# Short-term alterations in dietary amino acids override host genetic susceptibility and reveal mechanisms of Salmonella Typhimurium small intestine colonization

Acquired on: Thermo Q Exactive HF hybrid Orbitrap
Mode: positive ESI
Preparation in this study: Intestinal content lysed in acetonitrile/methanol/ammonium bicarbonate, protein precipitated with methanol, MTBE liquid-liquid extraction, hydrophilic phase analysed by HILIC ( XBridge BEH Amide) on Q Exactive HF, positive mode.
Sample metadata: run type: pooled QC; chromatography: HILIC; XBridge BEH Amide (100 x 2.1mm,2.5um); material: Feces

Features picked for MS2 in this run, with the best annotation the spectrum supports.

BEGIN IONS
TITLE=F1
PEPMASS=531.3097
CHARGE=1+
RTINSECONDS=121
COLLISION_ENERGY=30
514.2825 20 C26H44NO7S+ (NH3 lost)
496.2725 87 C26H42NO6S+ (H2O + NH3 lost)
478.2619 100 C26H40NO5S+ (2 H2O + NH3 lost)
460.2516 53 C26H38NO4S+ (H9NO3 lost)
371.2580 7 C24H35O3+ (C2H12N2O4S lost)
353.2473 21
335.2367 45
317.2253 15
307.2411 4
253.1590 6
235.1482 6
229.1588 4 C16H21O+
227.1435 9 C16H19O+
225.1639 3 C17H21+
211.1482 4 C16H19+
209.1320 5
208.0636 10
199.1475 4 C15H19+
197.1320 3
159.1168 4 C12H15+
126.0219 56 C2H8NO3S+
85.0654 3
END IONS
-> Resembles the [M+NH4]+ spectrum of a known compound (CC(CCC(=O)O)C1CCC2C3C(O)CC4CC(NCCS(=O)(=O)O)CCC4(C)C3CCC12C, m/z 517.3306); the precursor differs by +O -H2. Formula C26H43NO7S, [M+NH4]+. The scaffold is a hypothesis.

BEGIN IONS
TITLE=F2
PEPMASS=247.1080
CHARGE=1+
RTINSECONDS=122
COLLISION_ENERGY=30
247.1080 26 C13H15N2O3+ precursor
229.0974 100 C13H13N2O2+ (H2O lost)
END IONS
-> The ion is C13H15N2O3+.

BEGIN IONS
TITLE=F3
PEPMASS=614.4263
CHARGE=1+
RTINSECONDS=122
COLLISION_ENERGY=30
385.3464 100 C27H45O+
367.3360 97
273.2221 7 C19H29O+
257.2265 21 C19H29+
255.2102 11 C19H27+
243.2112 6 C18H27+
229.1962 5 C17H25+
217.1948 5 C16H25+
215.1797 7 C16H23+
203.1804 13 C15H23+
197.0808 41 C10H13O4+
189.1640 8 C14H21+
177.1639 9 C13H21+
175.1485 5 C13H19+
163.1481 10 C12H19+
161.1321 7 C12H17+
159.0292 9 C6H7O5+
149.1326 9 C11H17+
147.1171 6 C11H15+
141.0182 60 C6H5O4+
135.1167 11 C10H15+
127.1114 18 C8H15O+
121.1011 6 C9H13+
111.1169 5 C8H15+
109.1010 14 C8H13+
95.0859 14 C7H11+
81.0703 11 C6H9+
69.0699 10 C5H9+
END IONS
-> Likely formula C33H56O9 ([M+NH4]+, ion C33H60NO9+). Class: Steroids and steroid derivatives.

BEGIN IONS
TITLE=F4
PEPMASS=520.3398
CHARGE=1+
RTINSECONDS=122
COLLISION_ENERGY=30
520.3420 24 C26H51NO7P+ precursor
502.3315 6
184.0734 100 C5H15NO4P+
148.0040 6
124.9998 6 C2H6O4P+
104.1071 33 C5H14NO+
86.0969 15 C5H12N+
60.0810 4 C3H10N+
END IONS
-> [M+H]+ of LPC 18:2, C26H50NO7P (rule-based lipid annotation). Double-bond position and branching are not determined.

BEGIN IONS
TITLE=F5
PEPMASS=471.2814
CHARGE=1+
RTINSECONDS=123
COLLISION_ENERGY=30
418.3408 8
400.3298 6
382.3185 5
356.2179 15 C17H30N3O5+ (C5H9NO2 lost)
328.2233 8 C16H30N3O4+ (C6H9NO3 lost)
243.1340 23 C11H19N2O4+
229.1553 5 C11H21N2O3+
227.1755 3
225.1234 26 C11H17N2O3+
116.0706 7 C5H10NO2+
86.0969 100 C5H12N+
END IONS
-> Likely formula C22H38N4O7 ([M+H]+, ion C22H39N4O7+).

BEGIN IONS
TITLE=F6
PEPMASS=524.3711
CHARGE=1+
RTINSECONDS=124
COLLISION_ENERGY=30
524.3710 58 C26H55NO7P+ precursor
506.3608 11 C26H53NO6P+ (H2O lost)
184.0734 100 C5H15NO4P+
124.9998 7 C2H6O4P+
104.1071 73 C5H14NO+
86.0969 20 C5H12N+
60.0810 6 C3H10N+
END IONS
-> [M+H]+ of LPC 18:0, C26H54NO7P (rule-based lipid annotation).

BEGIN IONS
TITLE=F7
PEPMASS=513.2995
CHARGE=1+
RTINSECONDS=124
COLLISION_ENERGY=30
496.2721 28 C26H42NO6S+ (NH3 lost)
478.2624 100 C26H40NO5S+ (H2O + NH3 lost)
477.2503 3
460.2524 20 C26H38NO4S+ (2 H2O + NH3 lost)
371.2593 3
353.2468 25 C16H37N2O4S+ (C10H8O2 lost)
341.3049 10 C21H41O3+ (C5H4N2O3S lost)
335.2368 26
317.2259 7
211.1486 4
208.0639 5 C7H14NO4S+
177.1277 4 C12H17O+
175.1123 3
159.1166 5 C12H15+
157.1015 3
145.1014 3
126.0219 24 C2H8NO3S+
97.0651 3
END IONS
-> Likely formula C26H41NO6S ([M+NH4]+, ion C26H45N2O6S+). Class: Steroids and steroid derivatives.

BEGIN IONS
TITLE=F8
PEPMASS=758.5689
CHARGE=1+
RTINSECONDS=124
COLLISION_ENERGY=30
758.5702 5 C42H81NO8P+ precursor
184.0734 100 C5H15NO4P+
124.9999 5 C2H6O4P+
86.0969 11 C5H12N+
END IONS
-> Lipid PC 34:2 (C42H80NO8P, [M+H]+); chains and positions are not fixed.

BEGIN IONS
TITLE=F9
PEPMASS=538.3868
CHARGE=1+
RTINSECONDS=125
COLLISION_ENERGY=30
538.3866 57 C27H57NO7P+ precursor
520.3786 12
213.1232 4
184.0734 100 C5H15NO4P+
124.9997 7 C2H6O4P+
104.1070 72 C5H14NO+
86.0968 17 C5H12N+
60.0810 7 C3H10N+
END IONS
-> lysophosphatidylcholine; LPC 19:0; C27H56NO7P; [M+H]+.

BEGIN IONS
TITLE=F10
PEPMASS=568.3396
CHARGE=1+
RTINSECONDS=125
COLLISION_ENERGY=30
568.3401 39 C30H51NO7P+ precursor
550.3281 10
184.0734 100 C5H15NO4P+
124.9999 9 C2H6O4P+
104.1071 74 C5H14NO+
86.0969 23 C5H12N+
60.0810 7 C3H10N+
END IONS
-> Lipid: LPC 22:6 (C30H50NO7P, [M+H]+). Double-bond position and branching are not determined.

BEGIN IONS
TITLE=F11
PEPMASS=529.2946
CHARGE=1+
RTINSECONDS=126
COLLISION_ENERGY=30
512.2678 89 C26H42NO7S+ (NH3 lost)
494.2573 100 C26H40NO6S+ (H2O + NH3 lost)
476.2440 56
466.2616 10 C25H40NO5S+ (CH5NO2 lost)
458.2398 6
448.2498 5
387.2531 5 C24H35O4+ (C2H10N2O3S lost)
369.2411 27 C16H37N2O5S+ (C10H8O2 lost)
351.2321 33
333.2214 20
323.2379 7 C23H31O+
318.2139 6
305.2269 5
227.1434 5 C16H19O+
208.0639 5 C7H14NO4S+
201.1280 5 C14H17O+
198.0847 4
197.0810 6 C10H13O4+
191.1066 5 C12H15O2+
175.1120 8 C12H15O+
159.1161 4
152.0783 4
151.0749 7 C9H11O2+
147.1166 4 C11H15+
126.0220 95 C2H8NO3S+
95.0858 4 C7H11+
81.0704 5 C6H9+
54.9156 4
END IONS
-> Likely formula C26H41NO7S ([M+NH4]+, ion C26H45N2O7S+). Class: Steroids and steroid derivatives.
Candidates for C26H41NO7S [M+NH4]+, with the chance of each: CC(CCC(=O)NCCS(=O)(=O)O)C1CCC2C3C(=O)C(=O)C4CC(O)CCC4(C)C3CCC12C (in silico), p=0.10; something else, p=0.90

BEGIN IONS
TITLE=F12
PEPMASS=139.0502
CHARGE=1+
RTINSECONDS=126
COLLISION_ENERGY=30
139.0507 4 C6H7N2O2+ precursor
121.0396 100 C6H5N2O+ (H2O lost)
93.0452 3
END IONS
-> Likely formula C6H6N2O2 ([M+H]+, ion C6H7N2O2+).
Candidates for C6H6N2O2 [M+H]+, with the chance of each: Urocanic acid, O=C(O)C=Cc1cnc[nH]1, p=0.41; 2-aminonicotinic acid, Nc1ncccc1C(=O)O, p=0.12; Nicoxamat, O=C(NO)c1cccnc1, p=0.05; something else, p=0.42

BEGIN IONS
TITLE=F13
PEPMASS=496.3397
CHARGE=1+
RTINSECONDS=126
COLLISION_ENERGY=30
496.3399 54 C24H51NO7P+ precursor
478.3294 10 C24H49NO6P+ (H2O lost)
184.0734 100 C5H15NO4P+
124.9999 7 C2H6O4P+
104.1071 62 C5H14NO+
86.0969 17 C5H12N+
60.0810 6 C3H10N+
END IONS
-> Level 3: LPC 16:0 | C24H50NO7P | [M+H]+.

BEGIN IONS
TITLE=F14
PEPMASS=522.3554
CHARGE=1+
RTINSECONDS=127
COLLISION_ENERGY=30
522.3550 52 C26H53NO7P+ precursor
504.3448 11 C26H51NO6P+ (H2O lost)
184.0734 100 C5H15NO4P+
124.9998 8 C2H6O4P+
104.1070 72 C5H14NO+
86.0968 18 C5H12N+
60.0810 7 C3H10N+
END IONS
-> Fragments are those of a lysophosphatidylcholine. Mass fits LPC 18:1, C26H52NO7P, as [M+H]+.

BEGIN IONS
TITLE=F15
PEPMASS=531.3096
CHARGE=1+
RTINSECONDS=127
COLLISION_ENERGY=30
514.2821 18
496.2730 100 C26H42NO6S+ (H2O + NH3 lost)
478.2629 88 C26H40NO5S+ (2 H2O + NH3 lost)
460.2516 42 C26H38NO4S+ (H9NO3 lost)
371.2579 9 C24H35O3+ (C2H12N2O4S lost)
353.2477 24
335.2372 42
325.2532 3
317.2260 14
307.2421 4
293.2287 3
253.1593 7 C18H21O+
235.1478 5
229.1597 4 C16H21O+
227.1426 6 C16H19O+
225.1647 4 C17H21+
211.1487 3 C16H19+
209.1330 4
208.1678 5
208.0638 10
199.1485 4 C15H19+
159.1170 5 C12H15+
126.0220 68 C2H8NO3S+
END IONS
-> Level 3: related to the [M+NH4]+ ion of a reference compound, CC(CCC(=O)O)C1CCC2C3C(O)CC4CC(NCCS(=O)(=O)O)CCC4(C)C3CCC12C, with +O -H2 (+13.9793 Da). So [M+NH4]+ of C26H43NO7S. Likely change: CH2 oxidized to a carbonyl. The link is tentative.

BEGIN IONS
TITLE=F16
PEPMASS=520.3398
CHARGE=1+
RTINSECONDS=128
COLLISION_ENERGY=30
520.3403 50 C26H51NO7P+ precursor
502.3299 11 C26H49NO6P+ (H2O lost)
184.0734 100 C5H15NO4P+
124.9998 7 C2H6O4P+
104.1070 65 C5H14NO+
86.0968 18 C5H12N+
60.0810 6 C3H10N+
END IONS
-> Level 3: LPC 18:2 | C26H50NO7P | [M+H]+.

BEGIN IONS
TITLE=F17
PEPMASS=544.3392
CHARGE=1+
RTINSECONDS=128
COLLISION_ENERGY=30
544.3427 41 C26H52NNaO7P+ precursor
526.3298 9
485.2643 4
184.0735 100
124.9999 8
104.1071 75 C5H14NO+
86.0969 24 C5H12N+
60.0811 8 C3H10N+
END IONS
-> The ion is C26H52NNaO7P+. Class: Glycerophospholipids. Another ion of the same compound would help confirm this.

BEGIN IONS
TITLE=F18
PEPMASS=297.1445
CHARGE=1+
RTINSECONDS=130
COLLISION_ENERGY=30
297.1454 54 C14H21N2O5+ precursor
279.2325 5
279.1675 3
279.1341 20 C14H19N2O4+ (H2O lost)
269.1496 30 C13H21N2O4+ (CO lost)
255.1334 26 C12H19N2O4+ (C2H2O lost)
251.1396 21 C13H19N2O3+ (CH2O2 lost)
239.1392 72 C12H19N2O3+ (C2H2O2 lost)
237.1243 6 C12H17N2O3+ (C2H4O2 lost)
227.1405 7
209.1287 17 C11H17N2O2+ (C3H4O3 lost)
197.1285 28 C10H17N2O2+ (C4H4O3 lost)
192.1019 100 C11H14NO2+ (C3H7NO3 lost)
191.1182 9 C11H15N2O+ (C3H6O4 lost)
182.0534 3
174.0921 7 C11H12NO+ (C3H9NO4 lost)
164.1067 12 C10H14NO+ (C4H7NO4 lost)
150.0920 9 C9H12NO+ (C5H9NO4 lost)
146.0966 7 C10H12N+ (C4H9NO5 lost)
134.0964 94 C9H12N+ (C5H9NO5 lost)
130.0864 5 C6H12NO2+ (C8H9NO3 lost)
84.0813 14 C5H10N+
END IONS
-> Likely formula C14H20N2O5 ([M+H]+, ion C14H21N2O5+). Class: Carboxylic acids and derivatives.
Candidates for C14H20N2O5 [M+H]+, with the chance of each: CC(=O)NC(CCCCn1cccc1C(=O)CO)C(=O)O (in silico), p=0.11; CC(=O)NC(CCCCn1c(C=O)ccc1CO)C(=O)O (in silico), p=0.03; something else, p=0.86

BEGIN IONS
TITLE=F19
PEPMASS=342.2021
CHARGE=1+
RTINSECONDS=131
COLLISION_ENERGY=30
325.1398 5
296.1976 9 C15H26N3O3+ (CH2O2 lost)
229.1544 10 C11H21N2O3+ (C5H7NO2 lost)
227.1385 9 C11H19N2O3+ (C5H9NO2 lost)
211.1085 5 C10H15N2O3+ (C6H13NO2 lost)
207.9239 4
196.0605 6 C9H10NO4+ (C7H18N2O lost)
183.1131 28 C9H15N2O2+ (C7H13NO3 lost)
155.1180 19 C8H15N2O+ (C8H13NO4 lost)
116.0706 89 C5H10NO2+
115.0501 5 C4H7N2O2+
114.0549 3
86.0969 100 C5H12N+
70.0652 21 C4H8N+
57.0702 3
END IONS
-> Likely formula C16H27N3O5 ([M+H]+, ion C16H28N3O5+).

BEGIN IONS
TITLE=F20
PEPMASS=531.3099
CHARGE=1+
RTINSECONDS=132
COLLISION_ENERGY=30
514.2825 9 C26H44NO7S+ (NH3 lost)
496.2730 100 C26H42NO6S+ (H2O + NH3 lost)
478.2623 68 C26H40NO5S+ (2 H2O + NH3 lost)
460.2520 33 C26H38NO4S+ (H9NO3 lost)
371.2581 7 C24H35O3+ (C2H12N2O4S lost)
353.2475 20
335.2369 34
325.2503 3
317.2260 10
307.2418 5
253.1586 4
235.1493 3
229.1590 5 C16H21O+
227.1425 6 C16H19O+
211.1474 3 C16H19+
208.0641 6
159.1166 5 C12H15+
126.0220 63 C2H8NO3S+
END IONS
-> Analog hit: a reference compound | CC(CCC(=O)O)C1CCC2C3C(O)CC4CC(NCCS(=O)(=O)O)CCC4(C)C3CCC12C | [M+NH4]+ | delta +13.9793 | +O -H2. Formula C26H43NO7S, [M+NH4]+. Most simply CH2 oxidized to a carbonyl, position undetermined. The link is tentative.
